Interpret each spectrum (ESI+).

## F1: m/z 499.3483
main peaks, > 15 %: 89.060 [C4H9O2+] 133.086 [C6H13O3+] 103.075 [C5H11O2+] 87.044 [C4H7O2+] 115.112 [C7H15O+] 177.113 [C8H17O4+]
other peaks, ≤ 15 %: 159.138 [C9H19O2+] 109.102 [C8H13+] 107.086 [C8H11+] 81.070 [C6H9+] 117.091 [C6H13O2+] 131.070 [C6H11O3+] 115.075 [C6H11O2+] 125.097 [C8H13O+] 95.086 [C7H11+] 117.055 [C5H9O3+] 97.065 [C6H9O+] 364.897 153.091 [C9H13O2+] 105.070 [C8H9+] 443.878 113.000 328.675 129.091 [C7H13O2+] 95.049 [C6H7O+] 202.988 145.959
Likely formula C24H50O10 ([M+H]+, ion C24H51O10+). Class: Organooxygen compounds. Observed at 458 s.

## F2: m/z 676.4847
main peaks, > 15 %: 89.060 [C4H9O2+] 101.060 [C5H9O2+] 103.075 [C5H11O2+] 133.086 [C6H13O3+] 159.138 [C9H19O2+] 115.112 [C7H15O+] 101.096 [C6H13O+] 117.091 [C6H13O2+]
other peaks, ≤ 15 %: 177.113 [C8H17O4+] 87.044 [C4H7O2+] 145.122 [C8H17O2+] 83.049 [C5H7O+] 131.070 [C6H11O3+] 147.102 [C7H15O3+] 131.107 [C7H15O2+] 87.081 [C5H11O+] 159.102 [C8H15O3+] 115.076 [C6H11O2+] 175.132 [C9H19O3+] 83.086 [C6H11+] 129.092 [C7H13O2+] 203.165 392.413 518.313 217.143 161.117 164.034 143.107 268.884 108.081 314.733 89.954
Likely formula C32H66O13 ([M+NH4]+, ion C32H70NO13+). Class: Organooxygen compounds. Observed at 521 s.

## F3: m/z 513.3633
main peaks, > 15 %: 89.060 [C4H9O2+] 103.075 [C5H11O2+] 133.086 [C6H13O3+] 131.070 [C6H11O3+] 159.138 [C9H19O2+] 115.112 [C7H15O+] 87.044 [C4H7O2+]
other peaks, ≤ 15 %: 132.074 129.055 [C6H9O3+] 117.091 [C6H13O2+] 177.113 [C8H17O4+] 131.107 [C7H15O2+] 101.060 [C5H9O2+] 115.076 [C6H11O2+] 85.065 [C5H9O+] 107.070 [C4H11O3+] 91.054 179.106 87.081 95.086 129.091 109.102 130.058 147.101 175.134 81.070 189.112 191.129 97.065 83.086 145.102 107.085 250.766 145.123 101.096 93.071
Ion formula C25H53O10+; adduct and structure open. Observed at 489 s.

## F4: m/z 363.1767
main peaks, > 15 %: 99.044 [C5H7O2+] 101.060 [C5H9O2+] 363.176 [precursor] 283.154
other peaks, ≤ 15 %: 83.049 [C5H7O+] 165.091 [C10H13O2+] 95.086 [C7H11+] 123.081 [C8H11O+] 183.102 [C10H15O3+] 85.065 [C5H9O+] 81.070 [C6H9+] 93.070 [C7H9+] 95.049 [C6H7O+] 109.065 [C7H9O+] 109.101 [C8H13+] 113.060 [C6H9O2+] 119.086 [C9H11+] 345.206 107.086 [C8H11+] 83.086 [C6H11+] 133.101 [C10H13+] 137.096 [C9H13O+] 121.101 [C9H13+] 135.081 [C9H11O+] 151.076 [C9H11O2+] 145.101 [C11H13+] 127.075 [C7H11O2+] 163.112 [C11H15O+] 111.080 [C7H11O+] 99.081 [C6H11O+] 97.065 [C6H9O+] 149.096 [C10H13O+] 125.060 [C7H9O2+] 121.065 [C8H9O+] 147.080 [C10H11O+] 345.167 [C15H25N2O7+]
Ion C15H27N2O8+; neutral C15H26N2O8, RDBE 4; structure open. Observed at 495 s.

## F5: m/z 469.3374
main peaks, > 15 %: 89.060 [C4H9O2+] 103.075 [C5H11O2+] 133.086 [C6H13O3+] 159.138 [C9H19O2+] 115.112 [C7H15O+]
other peaks, ≤ 15 %: 87.044 [C4H7O2+] 131.107 [C7H15O2+] 87.081 [C5H11O+] 177.112 [C8H17O4+] 101.060 [C5H9O2+] 117.091 [C6H13O2+] 85.065 [C5H9O+] 101.096 [C6H13O+] 81.070 [C6H9+] 95.086 [C7H11+] 191.129 [C9H19O4+] 147.102 [C7H15O3+] 109.101 [C8H13+] 107.086 [C8H11+] 131.070 121.101 129.092 175.133 93.070 83.086 151.076 109.065 99.044 145.122 151.112 111.081 248.248 125.097 447.348 137.096
Ion formula C23H49O9+; adduct and structure open. Observed at 486 s.

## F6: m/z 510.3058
main peaks, > 15 %: 223.133 [C13H19O3+] 135.081 [C9H11O+] 267.159 [C15H23O4+] 179.107 [C11H15O2+] 89.060 133.086
other peaks, ≤ 15 %: 311.185 [C17H27O5+] 161.096 [C11H13O+] 107.049 205.123
Likely formula C27H40O8 ([M+NH4]+, ion C27H44NO8+). Observed at 507 s.
Chance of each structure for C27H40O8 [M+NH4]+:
- 0.25 CC(C)(c1ccc(OCCOCCOCCO)cc1)c1ccc(OCCOCCOCCO)cc1
- 0.08 CC(C)(c1ccc(OCCOCCO)cc1)c1ccc(OCCOCCOCCOCCO)cc1 (in silico)
- 0.04 CCC(c1ccc(OCCOCCOCCO)cc1)c1ccc(OCCOCCOCCO)cc1
- 0.63 something else

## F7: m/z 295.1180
main peaks, > 15 %: 295.118 [precursor] 193.050 [C10H9O4+] 263.092 [C14H15O5+]
other peaks, ≤ 15 %: 203.071 [C12H11O3+] 211.060 [C10H11O5+] 277.180 221.081 [C12H13O4+] 237.076 [C12H13O5+] 245.081 [C14H13O4+] 95.086 [C7H11+] 107.086 [C8H11+] 277.110 123.081 [C8H11O+] 259.170 81.070 [C6H9+] 109.065 [C7H9O+] 119.086 [C9H11+] 149.096 [C10H13O+] 121.101 [C9H13+] 193.087 [C11H13O3+] 109.101 [C8H13+] 99.044 [C5H7O2+] 105.070 [C8H9+] 135.117 [C10H15+] 133.101 [C10H13+] 277.145 235.133 85.065 [C5H9O+] 95.049 [C6H7O+] 175.076 [C11H11O2+] 93.070 [C7H9+] 222.053 217.086 [C13H13O3+] 165.091 [C10H13O2+] 97.065 [C6H9O+] 277.217
Best ion formula, uncertain: C15H19O6+. Observed at 470 s.

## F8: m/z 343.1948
main peaks, > 15 %: 185.027 [C8H9O3S+] 171.011 [C7H7O3S+] 199.043 [C9H11O3S+] 213.058 [C10H13O3S+] 85.101 [C6H13+] 131.086 [C10H11+] 145.101 [C11H13+]
other peaks, ≤ 15 %: 195.048 104.062 [C8H8+•] 117.070 [C9H9+] 151.021 [C8H7OS+] 227.073 [C11H15O3S+] 209.063 159.117 [C12H15+] 167.016 [C8H7O2S+] 153.001 [C7H5O2S+] 107.049 [C7H7O+] 135.026 [C8H7S+] 144.094 95.086 [C7H11+] 149.042 [C9H9S+] 81.070 [C6H9+] 165.037 [C9H9OS+] 121.065 [C8H9O+] 173.133 [C13H17+] 325.174 241.090 [C12H17O3S+] 103.054 [C8H7+] 130.078 109.102 163.058 133.101 149.096 91.054 107.086 105.070
Likely formula C18H30O4S ([M+H]+, ion C18H31O4S+). Observed at 500 s.
Chance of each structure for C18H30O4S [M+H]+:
- 0.13 O=S(=O)(O)c1ccc(CCCCCCCCCCCCO)cc1 (in silico)
- 0.87 something else

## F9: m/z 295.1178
main peaks, > 15 %: 211.060 [C10H11O5+] 85.065 [C5H9O+] 295.118 [precursor] 193.050 [C10H9O4+]
other peaks, ≤ 15 %: 225.076 277.180 95.085 259.170 93.070 109.101 81.070 147.045
Likely formula C15H18O6 ([M+H]+, ion C15H19O6+). Observed at 501 s.

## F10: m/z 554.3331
main peaks, > 15 %: 267.159 [C15H23O4+] 135.081 [C9H11O+] 223.133 [C13H19O3+] 311.185 [C17H27O5+] 89.060 [C4H9O2+] 133.086 [C6H13O3+] 161.096 [C11H13O+]
other peaks, ≤ 15 %: 205.123 [C13H17O2+] 355.213 [C19H31O6+] 133.065 [C9H9O+] 177.113 [C8H17O4+] 179.107 [C11H15O2+] 187.112 [C13H15O+] 107.049 121.065 87.044 129.055 105.070 123.080 93.070
Ion formula C29H48NO9+; adduct and structure open. Class: Benzene and substituted derivatives. Observed at 512 s.

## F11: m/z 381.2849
main peaks, > 15 %: 89.060 [C4H9O2+] 103.075 [C5H11O2+] 133.086 [C6H13O3+] 115.112 [C7H15O+] 159.138 [C9H19O2+] 95.086 [C7H11+] 111.081 [C7H11O+]
other peaks, ≤ 15 %: 117.091 [C6H13O2+] 99.044 [C5H7O2+] 123.081 [C8H11O+] 107.086 [C8H11+] 93.070 [C7H9+] 109.101 [C8H13+] 101.096 [C6H13O+] 127.076 [C7H11O2+] 81.070 [C6H9+] 133.102 [C10H13+] 87.081 [C5H11O+] 145.101 [C11H13+] 95.049 [C6H7O+] 147.102 [C7H15O3+] 99.081 [C6H11O+] 113.060 [C6H9O2+] 153.091 [C9H13O2+] 101.060 [C5H9O2+] 85.065 [C5H9O+] 191.128 [C9H19O4+] 125.096 [C8H13O+] 173.154 [C10H21O2+] 119.086 [C9H11+] 121.101 [C9H13+] 179.069 141.092 [C8H13O2+] 151.075 [C9H11O2+] 173.096 [C12H13O+] 137.096 [C9H13O+]
Likely formula C19H40O7 ([M+H]+, ion C19H41O7+). Class: Organooxygen compounds. Observed at 488 s.

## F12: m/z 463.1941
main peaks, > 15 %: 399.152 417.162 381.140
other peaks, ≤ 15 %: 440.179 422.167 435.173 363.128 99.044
No confident match or formula. Observed at 492 s.

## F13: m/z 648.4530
main peaks, > 15 %: 89.060 [C4H9O2+] 133.086 [C6H13O3+] 87.044 [C4H7O2+] 103.076 [C5H11O2+] 177.113 [C8H17O4+]
other peaks, ≤ 15 %: 159.138 [C9H19O2+] 115.112 [C7H15O+] 117.091 [C6H13O2+] 131.070 [C6H11O3+] 648.455 [precursor] 129.091 161.118 175.098 113.060 219.123 121.064 283.177 221.138 83.049 131.107 135.081 85.065 107.071 337.407
Likely formula C30H62O13 ([M+NH4]+, ion C30H66NO13+). Class: Organooxygen compounds. Observed at 467 s.

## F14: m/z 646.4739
main peaks, > 15 %: 89.060 [C4H9O2+] 117.091 [C6H13O2+] 147.102 [C7H15O3+] 129.055 [C6H9O3+] 103.075 [C5H11O2+] 175.133 [C9H19O3+]
other peaks, ≤ 15 %: 205.144 [C10H21O4+] 115.075 [C6H11O2+] 87.044 [C4H7O2+] 133.086 [C6H13O3+] 161.118 [C8H17O3+] 101.060 [C5H9O2+] 233.175 [C12H25O4+] 99.080 101.096 129.091 131.071 95.049 95.086 117.055 345.135 156.103 340.240 219.160 97.065
Likely formula C31H64O12 ([M+NH4]+, ion C31H68NO12+). Observed at 505 s.
Chance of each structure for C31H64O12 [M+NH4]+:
- 0.13 CC(CO)OCC(C)OCC(C)OCC(C)OCC(C)OCC(C)OCC(C)OCC(C)OCC(C)OCCOCCO (in silico)
- 0.06 COCC(O)COC(C)COC(C)COC(C)COC(C)COC(C)COC(C)COC(C)COC(C)COC(C)CO
- 0.03 CC(O)COC(C)COC(C)COC(C)COC(C)COC(C)COC(C)COC(C)COC(C)COCCOCCO (in silico)
- 0.78 something else

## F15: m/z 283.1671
main peaks, > 15 %: 153.031 [C4H10O4P+] 98.984 [H4O4P+]
other peaks, ≤ 15 %: 171.042 [C4H12O5P+] 209.094 [C8H18O4P+] 265.180 95.086 [C7H11+] 247.170 227.104 109.101 81.070 121.101 155.047 107.085 119.086 99.044
Likely formula C12H27O5P ([M+H]+, ion C12H28O5P+). Class: Organic phosphoric acids and derivatives. Observed at 497 s.
Chance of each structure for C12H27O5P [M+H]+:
- 0.07 dibutyl 3-hydroxybutyl phosphate, CCCCOP(=O)(OCCCC)OCCC(C)O
- 0.04 CCCCOP(=O)(OCCCC)OCC(O)CC (in silico)
- 0.89 something else

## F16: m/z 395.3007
main peaks, > 15 %: 103.075 [C5H11O2+] 159.138 [C9H19O2+] 89.060 [C4H9O2+] 115.112 [C7H15O+]
other peaks, ≤ 15 %: 87.081 [C5H11O+] 101.060 [C5H9O2+] 127.075 [C7H11O2+] 101.096 [C6H13O+] 147.102 [C7H15O3+] 95.085 [C7H11+] 81.070 [C6H9+] 109.101 [C8H13+] 145.122 [C8H17O2+] 133.101 [C10H13+] 161.117 [C8H17O3+] 121.101 [C9H13+] 119.086 [C9H11+] 93.070 [C7H9+] 87.044 [C4H7O2+] 85.065 [C5H9O+] 109.065 [C7H9O+] 125.096 [C8H13O+] 107.086 [C8H11+] 95.049 [C6H7O+] 99.044 [C5H7O2+] 137.097 [C9H13O+] 123.117 [C9H15+] 105.070 [C8H9+] 135.081 [C9H11O+] 159.118 [C12H15+] 203.164 111.080 161.096 121.065 151.112 97.101
Likely formula C20H42O7 ([M+H]+, ion C20H43O7+). Class: Organooxygen compounds. Observed at 528 s.

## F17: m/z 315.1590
main peaks, > 15 %: 187.076 [C12H11O2+] 315.159 [precursor]
other peaks, ≤ 15 %: 269.154 [C18H21O2+] 95.086 [C7H11+] 213.091 [C14H13O2+] 81.070 [C6H9+] 199.075 [C13H11O2+] 109.101 [C8H13+] 227.143 [C16H19O+] 93.070 [C7H9+] 107.086 [C8H11+] 83.086 [C6H11+] 85.065 [C5H9O+] 109.065 [C7H9O+] 161.025 297.149 [C19H21O3+] 99.044 [C5H7O2+] 119.086 [C9H11+] 97.065 [C6H9O+] 297.184 105.070 [C8H9+] 147.117 [C11H15+] 145.101 84.960 187.111 133.101 135.117 121.102 139.075 123.117 95.049 83.049 269.189 123.080 145.065 147.081
Ion formula C19H23O4+; adduct and structure open. Observed at 505 s.

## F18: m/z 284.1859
main peaks, > 15 %: 189.128 [C13H17O+] 147.117 [C11H15+]
other peaks, ≤ 15 %: 145.101 [C11H13+] 119.086 [C9H11+] 123.117 [C9H15+] 171.117 [C13H15+] 107.086 133.065 249.185 85.029 156.094 165.128 105.070 249.149
Likely formula C15H22O4 ([M+NH4]+, ion C15H26NO4+). Observed at 467 s.

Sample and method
Source given for the study: environmental samples
MS platform: Q Exactive
Study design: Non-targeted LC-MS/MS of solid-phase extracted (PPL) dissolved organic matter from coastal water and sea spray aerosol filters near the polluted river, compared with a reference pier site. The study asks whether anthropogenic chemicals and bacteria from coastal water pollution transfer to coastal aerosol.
Sample metadata: material: aerosol filter extract
Project: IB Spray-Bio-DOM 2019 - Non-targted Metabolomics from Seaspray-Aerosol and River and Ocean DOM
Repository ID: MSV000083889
